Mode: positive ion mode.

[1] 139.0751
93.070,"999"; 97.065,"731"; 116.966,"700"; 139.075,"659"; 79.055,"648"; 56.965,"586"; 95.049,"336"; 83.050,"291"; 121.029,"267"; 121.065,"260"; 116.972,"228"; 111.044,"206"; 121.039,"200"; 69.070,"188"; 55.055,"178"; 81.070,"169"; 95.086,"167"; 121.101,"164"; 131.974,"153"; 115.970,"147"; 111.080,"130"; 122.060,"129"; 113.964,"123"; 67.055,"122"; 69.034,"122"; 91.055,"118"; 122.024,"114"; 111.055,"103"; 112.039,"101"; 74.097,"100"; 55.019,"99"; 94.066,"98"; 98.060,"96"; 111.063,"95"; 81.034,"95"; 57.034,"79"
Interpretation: Composition C8H11O2+; not identified further. Confidence 0.98. It comes off at 5.8 min.
Peak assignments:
55.019 C3H3O+ (C5H8O lost)
55.055 C4H7+ (C4H4O2 lost)
57.034 C3H5O+ (C5H6O lost)
67.055 C5H7+ (C3H4O2 lost)
69.034 C4H5O+ (C4H6O lost)
69.070 C5H9+ (C3H2O2 lost)
79.055 C6H7+ (C2H4O2 lost)
81.034 C5H5O+ (C3H6O lost)
81.070 C6H9+ (C2H2O2 lost)
83.050 C5H7O+ (C3H4O lost)
91.055 C7H7+ (CH4O2 lost)
93.070 C7H9+ (CH2O2 lost)
95.049 C6H7O+ (C2H4O lost)
95.086 C7H11+ (CO2 lost)
97.065 C6H9O+ (C2H2O lost)
111.044 C6H7O2+ (C2H4 lost)
111.080 C7H11O+ (CO lost)
121.065 C8H9O+ (H2O lost)
139.075 precursor

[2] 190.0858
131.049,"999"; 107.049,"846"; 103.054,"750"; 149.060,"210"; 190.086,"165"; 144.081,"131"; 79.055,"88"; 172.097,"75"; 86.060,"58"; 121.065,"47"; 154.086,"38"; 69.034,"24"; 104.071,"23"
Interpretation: Composition C11H12NO2+; not identified further. Confidence 1.00. It comes off at 5.8 min.
Peak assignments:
79.055 C6H7+
86.060 C4H8NO+
103.054 C8H7+ (C3H5NO2 lost)
107.049 C7H7O+ (C4H5NO lost)
121.065 C8H9O+ (C3H3NO lost)
131.049 C9H7O+ (C2H5NO lost)
144.081 C10H10N+ (CH2O2 lost)
149.060 C9H9O2+ (C2H3N lost)
190.086 precursor

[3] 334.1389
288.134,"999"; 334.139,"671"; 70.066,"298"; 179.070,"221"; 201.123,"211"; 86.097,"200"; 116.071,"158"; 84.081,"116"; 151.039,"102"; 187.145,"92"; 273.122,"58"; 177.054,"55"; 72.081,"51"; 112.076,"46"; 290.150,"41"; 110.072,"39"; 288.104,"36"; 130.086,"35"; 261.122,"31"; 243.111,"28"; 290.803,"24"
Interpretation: C16H20N3O5+; most likely C16H19N3O5 as [M+H]+. No structure assigned. Confidence 0.83. It comes off at 5.8 min.
Peak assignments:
70.066 C4H8N+
72.081 C4H10N+
84.081 C5H10N+
86.097 C5H12N+
112.076 C6H10NO+
116.071 C5H10NO2+
151.039 C8H7O3+
177.054 C10H9O3+
179.070 C10H11O3+
288.134 C15H18N3O3+ (CH2O2 lost)
290.150 C15H20N3O3+ (CO2 lost)
334.139 precursor

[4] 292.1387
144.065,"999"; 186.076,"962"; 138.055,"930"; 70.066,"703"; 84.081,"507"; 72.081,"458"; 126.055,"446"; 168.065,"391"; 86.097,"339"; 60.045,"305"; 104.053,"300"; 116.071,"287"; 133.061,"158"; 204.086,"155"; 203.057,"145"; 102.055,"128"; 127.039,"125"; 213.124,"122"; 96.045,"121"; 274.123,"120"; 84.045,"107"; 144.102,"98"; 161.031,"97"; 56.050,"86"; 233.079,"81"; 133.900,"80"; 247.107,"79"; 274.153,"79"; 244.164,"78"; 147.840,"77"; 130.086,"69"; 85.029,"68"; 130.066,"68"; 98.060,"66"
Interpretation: C12H22NO7+; most likely C12H21NO7 as [M+H]+. No structure assigned. Confidence 0.94. It comes off at 5.7 min.
Structure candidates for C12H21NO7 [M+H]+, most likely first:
14% CCCC(=O)N(C(C)=O)C1C(O)OC(CO)C(O)C1O (in silico)
11% CC(=O)NC1C(OCC=CCO)OC(CO)C(O)C1O
75% other
Peak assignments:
56.050 C3H6N+
60.045 C2H6NO+
70.066 C4H8N+
72.081 C4H10N+
84.045 C4H6NO+
84.081 C5H10N+
85.029 C4H5O2+
86.097 C5H12N+
96.045 C5H6NO+
98.060 C5H8NO+
102.055 C4H8NO2+
116.071 C5H10NO2+
126.055 C6H8NO2+
127.039 C6H7O3+
130.066 C9H8N+
130.086 C6H12NO2+
138.055 C7H8NO2+
144.065 C6H10NO3+
144.102 C7H14NO2+
186.076 C8H12NO4+

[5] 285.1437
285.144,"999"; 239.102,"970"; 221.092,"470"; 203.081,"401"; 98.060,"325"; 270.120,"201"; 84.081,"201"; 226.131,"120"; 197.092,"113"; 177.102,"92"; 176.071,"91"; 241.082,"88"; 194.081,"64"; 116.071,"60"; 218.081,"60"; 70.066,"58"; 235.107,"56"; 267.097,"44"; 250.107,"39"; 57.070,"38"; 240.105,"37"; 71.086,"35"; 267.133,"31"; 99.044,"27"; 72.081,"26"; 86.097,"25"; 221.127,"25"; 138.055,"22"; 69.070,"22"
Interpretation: Composition C13H21N2O5+; not identified further. Confidence 0.98. It comes off at 5.7 min.
Peak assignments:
70.066 C4H8N+
84.081 C5H10N+
98.060 C5H8NO+
116.071 C5H10NO2+
176.071 C10H10NO2+
177.102 C10H13N2O+
194.081 C10H12NO3+ (C3H9NO2 lost)
197.092 C9H13N2O3+ (C4H8O2 lost)
203.081 C11H11N2O2+ (C2H10O3 lost)
218.081 C12H12NO3+ (CH9NO2 lost)
221.092 C11H13N2O3+ (C2H8O2 lost)
226.131 C11H18N2O3+•
235.107 C12H15N2O3+ (CH6O2 lost)
239.102 C11H15N2O4+ (C2H6O lost)
241.082 C10H13N2O5+ (C3H8 lost)
270.120 C12H18N2O5+•
285.144 precursor

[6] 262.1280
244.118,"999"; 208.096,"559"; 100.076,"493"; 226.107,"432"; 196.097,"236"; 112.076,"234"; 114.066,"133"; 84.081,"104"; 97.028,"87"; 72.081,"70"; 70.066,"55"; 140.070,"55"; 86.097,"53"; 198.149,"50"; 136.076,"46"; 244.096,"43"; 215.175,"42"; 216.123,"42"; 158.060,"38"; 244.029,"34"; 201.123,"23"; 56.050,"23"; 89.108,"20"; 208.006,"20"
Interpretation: C11H20NO6+; most likely C11H19NO6 as [M+H]+. No structure assigned. Likely class: Organooxygen compounds. Confidence 0.96. It comes off at 5.8 min.
Structure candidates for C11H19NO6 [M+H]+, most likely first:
12% O=C1CCCCN1CC1(O)OC(CO)C(O)C1O (in silico)
7% CC1CCC(=O)N1CC1(O)OCC(O)C(O)C1O
5% O=C1CCCCN1CC1(O)OCC(O)C(O)C1O (in silico)
5% O=C1CCCCN1C1OC(CO)C(O)C(O)C1O
71% other
Peak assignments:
70.066 C4H8N+
72.081 C4H10N+
84.081 C5H10N+
86.097 C5H12N+
97.028 C5H5O2+
100.076 C5H10NO+
112.076 C6H10NO+
136.076 C8H10NO+
140.070 C7H10NO2+
196.097 C10H14NO3+ (CH6O3 lost)
208.096 C11H14NO3+ (3 H2O lost)
216.123 C10H18NO4+ (CH2O2 lost)
226.107 C11H16NO4+ (2 H2O lost)
244.118 C11H18NO5+ (H2O lost)

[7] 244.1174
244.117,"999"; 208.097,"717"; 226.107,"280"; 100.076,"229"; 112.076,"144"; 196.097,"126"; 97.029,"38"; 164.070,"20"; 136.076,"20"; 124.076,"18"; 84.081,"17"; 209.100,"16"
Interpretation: Composition C11H18NO5+; not identified further. Likely class: Organooxygen compounds. Confidence 0.99. It comes off at 5.8 min.
Peak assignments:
97.029 C5H5O2+
100.076 C5H10NO+
112.076 C6H10NO+
196.097 C10H14NO3+ (CH4O2 lost)
208.097 C11H14NO3+ (2 H2O lost)
226.107 C11H16NO4+ (H2O lost)
244.117 precursor

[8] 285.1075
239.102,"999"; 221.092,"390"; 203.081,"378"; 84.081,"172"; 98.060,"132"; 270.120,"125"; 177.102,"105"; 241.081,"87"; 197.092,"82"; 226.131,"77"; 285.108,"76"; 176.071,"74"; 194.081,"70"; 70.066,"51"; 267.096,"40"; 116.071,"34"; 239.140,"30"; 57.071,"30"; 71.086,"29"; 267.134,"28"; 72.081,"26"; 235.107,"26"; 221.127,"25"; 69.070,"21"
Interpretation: C12H17N2O6+; most likely C12H16N2O6 as [M+H]+. No structure assigned. Confidence 0.89. It comes off at 5.7 min.
Peak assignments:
70.066 C4H8N+
84.081 C5H10N+
98.060 C5H8NO+
176.071 C10H10NO2+
177.102 C10H13N2O+
194.081 C10H12NO3+ (C2H5NO3 lost)
197.092 C9H13N2O3+ (C3H4O3 lost)
203.081 C11H11N2O2+ (CH6O4 lost)
221.092 C11H13N2O3+ (CH2O2 + H2O lost)
239.102 C11H15N2O4+ (CH2O2 lost)
241.081 C10H13N2O5+ (C2H4O lost)
285.108 precursor

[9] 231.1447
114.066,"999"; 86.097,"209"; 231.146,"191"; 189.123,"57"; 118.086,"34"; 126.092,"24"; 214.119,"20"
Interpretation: C9H19N4O3+; most likely C9H18N4O3 as [M+H]+. No structure assigned. Confidence 0.96. It comes off at 5.7 min.
Structure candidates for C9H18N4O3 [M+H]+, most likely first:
30% CC(C)C(NC(=O)CN(C)C(=N)N)C(=O)O
7% CC(NC(=N)N)C(=O)NC(C(=O)O)C(C)C (in silico)
63% other
Peak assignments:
86.097 C5H12N+
114.066 C4H8N3O+
189.123 C8H17N2O3+ (CH2N2 lost)
231.146 precursor

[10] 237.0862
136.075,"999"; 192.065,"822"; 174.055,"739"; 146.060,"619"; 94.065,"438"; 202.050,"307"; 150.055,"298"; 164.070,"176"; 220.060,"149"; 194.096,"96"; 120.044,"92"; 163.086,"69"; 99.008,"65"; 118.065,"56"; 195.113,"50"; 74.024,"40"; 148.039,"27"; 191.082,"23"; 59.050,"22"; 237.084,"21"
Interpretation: Neutral formula C11H12N2O4 ([M+H]+); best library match Formylkynurenine, SMILES NC(CC(=O)c1ccccc1NC=O)C(=O)O. It comes off at 5.8 min.
Peak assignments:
74.024 C2H4NO2+
94.065 C6H8N+
99.008 C4H3O3+
118.065 C8H8N+
120.044 C7H6NO+ (*c1ccccc1NC=O)
136.075 C8H10NO+
146.060 C9H8NO+ (C2H5NO3 lost)
148.039 C8H6NO2+ (*C(=O)c1ccccc1NC=O)
150.055 C8H8NO2+ (*C(=O)c1ccccc1NC=O)
163.086 C9H11N2O+ (C2H2O3 lost)
164.070 C9H10NO2+ (*CC(=O)c1ccccc1NC=O)
174.055 C10H8NO2+ (CH5NO2 lost)
191.082 C10H11N2O2+ (CH2O2 lost)
192.065 C10H10NO3+ (CH3NO lost)
202.050 C11H8NO3+ (H2O + NH3 lost)
220.060 C11H10NO4+ (NH3 lost)
237.084 precursor

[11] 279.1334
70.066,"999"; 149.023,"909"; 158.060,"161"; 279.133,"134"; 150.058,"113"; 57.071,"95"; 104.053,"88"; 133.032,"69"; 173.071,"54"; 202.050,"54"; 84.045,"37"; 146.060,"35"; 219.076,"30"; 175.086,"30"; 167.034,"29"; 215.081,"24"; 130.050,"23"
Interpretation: C14H19N2O4+; most likely C14H18N2O4 as [M+H]+. No structure assigned. Likely class: Carboxylic acids and derivatives. Confidence 0.94. It comes off at 5.8 min.
Structure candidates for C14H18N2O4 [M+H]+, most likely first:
49% prolyltyrosine, O=C(O)C(Cc1ccc(O)cc1)NC(=O)C1CCCN1
3% O=CN(C1CCCN1)C(Cc1ccc(O)cc1)C(=O)O
48% other
Peak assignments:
57.071 C4H9+
70.066 C4H8N+
149.023 C8H5O3+
158.060 C10H8NO+
173.071 C10H9N2O+
202.050 C11H8NO3+ (C3H11NO lost)
279.133 precursor

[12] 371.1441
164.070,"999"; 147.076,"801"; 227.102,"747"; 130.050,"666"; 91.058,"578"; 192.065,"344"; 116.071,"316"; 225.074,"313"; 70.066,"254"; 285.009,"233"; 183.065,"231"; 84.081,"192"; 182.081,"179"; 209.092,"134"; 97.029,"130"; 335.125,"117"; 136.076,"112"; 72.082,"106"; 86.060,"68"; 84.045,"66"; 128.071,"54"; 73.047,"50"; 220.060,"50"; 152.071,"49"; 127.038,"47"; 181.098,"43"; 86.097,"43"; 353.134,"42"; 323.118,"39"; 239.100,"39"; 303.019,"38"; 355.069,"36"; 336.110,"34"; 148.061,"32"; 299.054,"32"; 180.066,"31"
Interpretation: Tentative composition C16H23N2O8+. Confidence 0.80. It comes off at 5.7 min.
Peak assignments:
70.066 C4H8N+
72.082 C4H10N+
84.045 C4H6NO+
84.081 C5H10N+
86.060 C4H8NO+
86.097 C5H12N+
97.029 C5H5O2+
116.071 C5H10NO2+
127.038 C6H7O3+
128.071 C6H10NO2+
130.050 C5H8NO3+
136.076 C8H10NO+
147.076 C5H11N2O3+
152.071 C8H10NO2+
164.070 C9H10NO2+
181.098 C9H13N2O2+
182.081 C9H12NO3+
183.065 C9H11O4+
192.065 C10H10NO3+
209.092 C10H13N2O3+
220.060 C11H10NO4+
227.102 C10H15N2O4+
335.125 C16H19N2O6+ (2 H2O lost)
353.134 C16H21N2O7+ (H2O lost)

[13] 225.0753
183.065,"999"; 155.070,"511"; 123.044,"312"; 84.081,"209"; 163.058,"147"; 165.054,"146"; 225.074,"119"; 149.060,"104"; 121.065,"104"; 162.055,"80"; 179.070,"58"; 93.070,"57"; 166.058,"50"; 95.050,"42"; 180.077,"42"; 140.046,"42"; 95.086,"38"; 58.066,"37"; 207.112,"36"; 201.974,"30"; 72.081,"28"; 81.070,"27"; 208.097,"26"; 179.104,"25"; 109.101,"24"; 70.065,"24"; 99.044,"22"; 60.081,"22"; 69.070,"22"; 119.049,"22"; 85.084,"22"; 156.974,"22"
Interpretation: Precursor ion composition C11H13O5+; no structure assigned. May be an in-source fragment of scan 12. It comes off at 5.8 min.
Peak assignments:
93.070 C7H9+
95.050 C6H7O+
121.065 C8H9O+
123.044 C7H7O2+
149.060 C9H9O2+ (C2H4O3 lost)
155.070 C8H11O3+ (C3H2O2 lost)
165.054 C9H9O3+ (C2H4O2 lost)
179.070 C10H11O3+ (CH2O2 lost)
183.065 C9H11O4+ (C2H2O lost)
225.074 precursor

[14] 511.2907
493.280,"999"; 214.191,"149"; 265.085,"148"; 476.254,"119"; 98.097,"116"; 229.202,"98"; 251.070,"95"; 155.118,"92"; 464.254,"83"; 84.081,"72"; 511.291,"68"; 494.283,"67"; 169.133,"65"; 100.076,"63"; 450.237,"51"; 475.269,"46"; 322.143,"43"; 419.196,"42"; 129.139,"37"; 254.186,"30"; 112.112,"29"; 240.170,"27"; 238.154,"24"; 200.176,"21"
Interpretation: C28H39N4O5+; most likely C28H38N4O5 as [M+H]+. No structure assigned. Confidence 0.95. It comes off at 5.7 min.
Peak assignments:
84.081 C5H10N+
98.097 C6H12N+
100.076 C5H10NO+
155.118 C8H15N2O+
169.133 C9H17N2O+
214.191 C11H24N3O+
229.202 C11H25N4O+
251.070 C16H11O3+
265.085 C17H13O3+
322.143 C20H20NO3+
419.196 C25H27N2O4+ (C3H12N2O lost)
450.237 C26H32N3O4+ (C2H7NO lost)
464.254 C27H34N3O4+ (CH5NO lost)
475.269 C28H35N4O3+ (2 H2O lost)
476.254 C28H34N3O4+ (H2O + NH3 lost)
493.280 C28H37N4O4+ (H2O lost)
511.291 precursor

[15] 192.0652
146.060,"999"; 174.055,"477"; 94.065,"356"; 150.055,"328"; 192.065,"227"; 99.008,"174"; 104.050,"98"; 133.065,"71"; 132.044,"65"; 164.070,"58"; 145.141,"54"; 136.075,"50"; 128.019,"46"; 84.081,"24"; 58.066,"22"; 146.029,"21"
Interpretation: Composition C10H10NO3+; not identified further. Confidence 1.00. It comes off at 5.7 min.
Peak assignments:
94.065 C6H8N+ (C4H2O3 lost)
99.008 C4H3O3+ (C6H7N lost)
104.050 C7H6N+ (C3H4O3 lost)
132.044 C8H6NO+ (C2H4O2 lost)
133.065 C9H9O+ (CHNO2 lost)
136.075 C8H10NO+ (C2O2 lost)
146.060 C9H8NO+ (CH2O2 lost)
150.055 C8H8NO2+ (C2H2O lost)
164.070 C9H10NO2+ (CO lost)
174.055 C10H8NO2+ (H2O lost)
192.065 precursor

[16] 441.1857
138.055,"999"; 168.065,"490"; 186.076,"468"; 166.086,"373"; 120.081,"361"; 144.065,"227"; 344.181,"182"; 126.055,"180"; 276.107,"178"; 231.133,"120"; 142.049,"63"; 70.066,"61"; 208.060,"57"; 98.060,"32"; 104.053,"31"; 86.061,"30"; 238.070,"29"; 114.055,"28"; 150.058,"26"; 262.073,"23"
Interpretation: C20H29N2O9+; most likely C20H28N2O9 as [M+H]+. No structure assigned. Confidence 0.98. It comes off at 5.8 min.
Peak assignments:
70.066 C4H8N+
120.081 C8H10N+
126.055 C6H8NO2+
138.055 C7H8NO2+
142.049 C6H8NO3+
144.065 C6H10NO3+
166.086 C9H12NO2+
168.065 C8H10NO3+
186.076 C8H12NO4+
208.060 C10H10NO4+
231.133 C10H19N2O4+
276.107 C11H18NO7+

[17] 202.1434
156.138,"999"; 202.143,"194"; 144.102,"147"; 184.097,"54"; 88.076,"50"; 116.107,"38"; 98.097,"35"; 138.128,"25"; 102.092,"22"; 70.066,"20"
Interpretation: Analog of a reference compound (CCC(C)C(NCC(O)C(O)CO)C(=O)O); mass difference -34.0055, -H2O2. Formula C10H19NO3, [M+H]+. Most simply H2O2 fewer, position undetermined. The scaffold is a hypothesis. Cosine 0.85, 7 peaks. It comes off at 5.8 min.
Peak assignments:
70.066 C4H8N+
98.097 C6H12N+
116.107 C6H14NO+ (C4H6O2 lost)
138.128 C9H16N+ (CH2O2 + H2O lost)
144.102 C7H14NO2+ (C3H6O lost)
156.138 C9H18NO+ (CH2O2 lost)
202.143 precursor

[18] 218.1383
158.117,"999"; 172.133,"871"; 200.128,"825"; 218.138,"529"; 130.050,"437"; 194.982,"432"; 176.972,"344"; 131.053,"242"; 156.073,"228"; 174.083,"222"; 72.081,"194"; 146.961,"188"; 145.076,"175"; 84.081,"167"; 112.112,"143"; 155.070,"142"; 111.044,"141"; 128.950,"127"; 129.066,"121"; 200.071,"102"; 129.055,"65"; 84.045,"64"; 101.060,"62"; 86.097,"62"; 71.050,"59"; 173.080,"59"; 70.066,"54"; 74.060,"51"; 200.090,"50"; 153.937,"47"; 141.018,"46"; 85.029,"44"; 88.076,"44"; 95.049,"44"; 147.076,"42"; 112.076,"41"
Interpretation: Composition C10H20NO4+; not identified further. Confidence 0.99. It comes off at 5.7 min.
Peak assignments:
70.066 C4H8N+
71.050 C4H7O+
72.081 C4H10N+
74.060 C3H8NO+
84.045 C4H6NO+
84.081 C5H10N+
85.029 C4H5O2+
86.097 C5H12N+
88.076 C4H10NO+
95.049 C6H7O+
101.060 C5H9O2+
111.044 C6H7O2+
112.076 C6H10NO+
112.112 C7H14N+
129.055 C6H9O3+ (C4H11NO lost)
130.050 C5H8NO3+ (C5H12O lost)
155.070 C8H11O3+ (C2H9NO lost)
158.117 C8H16NO2+ (C2H4O2 lost)
172.133 C9H18NO2+ (CH2O2 lost)
173.080 C8H13O4+ (C2H7N lost)
200.128 C10H18NO3+ (H2O lost)
218.138 precursor

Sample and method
Organism: Mus musculus
Treatment: high-fat diet
Dataset: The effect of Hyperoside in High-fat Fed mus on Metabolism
